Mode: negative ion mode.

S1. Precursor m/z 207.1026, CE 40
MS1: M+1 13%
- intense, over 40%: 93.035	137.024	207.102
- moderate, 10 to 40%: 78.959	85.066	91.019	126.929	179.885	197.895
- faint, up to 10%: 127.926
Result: Likely formula C12H16O3 ([M-H]-, ion C12H15O3-). Eluted at 8.0 min.
Chance of each structure for C12H16O3 [M-H]-: Isoamyl salicylate, CC(C)CCOC(=O)c1ccccc1O (32%) | Amyl salicylate, CCCCCOC(=O)c1ccccc1O (21%) | 2-methylbutyl 2-hydroxybenzoate, CCC(C)COC(=O)c1ccccc1O (4%) | something else (43%)

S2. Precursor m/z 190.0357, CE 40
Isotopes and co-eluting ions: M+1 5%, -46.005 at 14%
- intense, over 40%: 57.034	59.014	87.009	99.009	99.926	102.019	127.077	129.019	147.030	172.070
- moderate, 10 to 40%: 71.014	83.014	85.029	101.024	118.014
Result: Composition C6H8NO6-; not identified further. Eluted at 8.1 min.

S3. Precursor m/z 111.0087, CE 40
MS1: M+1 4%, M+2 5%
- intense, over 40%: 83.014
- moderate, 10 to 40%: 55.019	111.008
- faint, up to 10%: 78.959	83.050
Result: Likely formula C5H4O3 ([M-H]-, ion C5H3O3-). Eluted at 8.1 min.
Chance of each structure for C5H4O3 [M-H]-: 3-hydroxy-2H-pyran-2-one, O=c1occcc1O (30%) | 5-hydroxyfuran-2-carbaldehyde, O=Cc1ccc(O)o1 (11%) | 3-hydroxyfuran-2-carbaldehyde, O=Cc1occc1O (6%) | 5-hydroxypyran-2-one, O=c1ccc(O)co1 (5%) | 5-hydroxycyclopent-3-ene-1,2-dione, O=C1C=CC(O)C1=O (in silico) (3%) | something else (45%)

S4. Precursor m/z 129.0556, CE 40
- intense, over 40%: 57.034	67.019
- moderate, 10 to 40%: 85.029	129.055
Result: Composition C6H9O3-; not identified further. Eluted at 8.1 min.

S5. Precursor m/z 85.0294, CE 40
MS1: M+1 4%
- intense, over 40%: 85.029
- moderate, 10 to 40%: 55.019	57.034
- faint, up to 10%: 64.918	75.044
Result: Likely formula C4H6O2 ([M-H]-, ion C4H5O2-). Eluted at 8.0 min.
Chance of each structure for C4H6O2 [M-H]-: Methacrylic acid, C=C(C)C(=O)O (11%) | cyclobut-2-ene-1,2-diol, OC1=CCC1O (3%) | something else (86%)

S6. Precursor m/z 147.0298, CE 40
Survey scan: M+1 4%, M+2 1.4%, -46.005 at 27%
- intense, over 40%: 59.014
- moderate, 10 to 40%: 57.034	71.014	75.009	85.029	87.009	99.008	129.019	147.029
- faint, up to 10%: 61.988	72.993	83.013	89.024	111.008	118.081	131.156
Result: Composition C5H7O5-; not identified further. Eluted at 8.0 min.

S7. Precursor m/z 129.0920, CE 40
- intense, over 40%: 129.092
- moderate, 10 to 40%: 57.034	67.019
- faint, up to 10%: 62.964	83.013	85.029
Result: Likely formula C7H14O2 ([M-H]-, ion C7H13O2-). Eluted at 8.0 min.

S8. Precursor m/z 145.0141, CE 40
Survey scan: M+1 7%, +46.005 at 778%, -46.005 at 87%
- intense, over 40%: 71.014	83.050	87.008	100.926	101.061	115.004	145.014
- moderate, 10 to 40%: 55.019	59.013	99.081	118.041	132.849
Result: Composition C5H5O5-; not identified further. Eluted at 8.0 min.

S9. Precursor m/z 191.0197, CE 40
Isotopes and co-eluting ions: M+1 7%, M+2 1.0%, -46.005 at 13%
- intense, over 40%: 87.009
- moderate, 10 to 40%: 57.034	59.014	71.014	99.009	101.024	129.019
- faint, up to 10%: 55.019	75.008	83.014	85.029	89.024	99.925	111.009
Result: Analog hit: 2-keto-3-deoxy-d-gluconic acid | O=C(O)C(=O)CC(O)C(O)CO | [M-H]- | delta +13.9793 | +O -H2. Formula C6H8O7, [M-H]-. The formula is firmer than the structure. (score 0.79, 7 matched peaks). Eluted at 8.1 min.

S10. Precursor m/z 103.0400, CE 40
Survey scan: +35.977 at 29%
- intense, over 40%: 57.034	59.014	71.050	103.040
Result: Composition C4H7O3-; not identified further. Eluted at 8.0 min.

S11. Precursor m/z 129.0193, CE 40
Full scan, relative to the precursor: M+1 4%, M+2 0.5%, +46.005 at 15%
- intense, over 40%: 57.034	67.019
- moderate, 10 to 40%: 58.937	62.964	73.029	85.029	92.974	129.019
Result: Composition C5H5O4-; not identified further. Eluted at 8.0 min.

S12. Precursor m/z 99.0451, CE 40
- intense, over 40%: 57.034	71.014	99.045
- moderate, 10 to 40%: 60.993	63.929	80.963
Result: Likely formula C5H8O2 ([M-H]-, ion C5H7O2-). Eluted at 8.0 min.
Chance of each structure for C5H8O2 [M-H]-: penta-1,4-diene-2,4-diol, C=C(O)CC(=C)O (25%) | Cyclobutanecarboxylic acid, O=C(O)C1CCC1 (14%) | Allyl acetate, C=CCOC(C)=O (3%) | something else (58%)

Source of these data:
Acquired on: Thermo Q Exactive HF-X Orbitrap
Study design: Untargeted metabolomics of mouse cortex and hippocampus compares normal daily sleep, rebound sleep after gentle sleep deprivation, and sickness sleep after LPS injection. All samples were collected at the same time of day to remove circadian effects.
Preparation in this study: Tissue (10 mg) extracted in 80% methanol with heavy-labelled internal standards; HILIC ZIC-pHILIC pH 9; Q Exactive HF-X, positive/negative polarity switching, full MS; pooled QC injected regularly.
Sample metadata: method: data-dependent MS/MS, negative mode; run type: pooled QC; chromatography: HILIC; SeQuant ZIC- pHILIC (150 x 2.1mm,5um); material: Brain
Title: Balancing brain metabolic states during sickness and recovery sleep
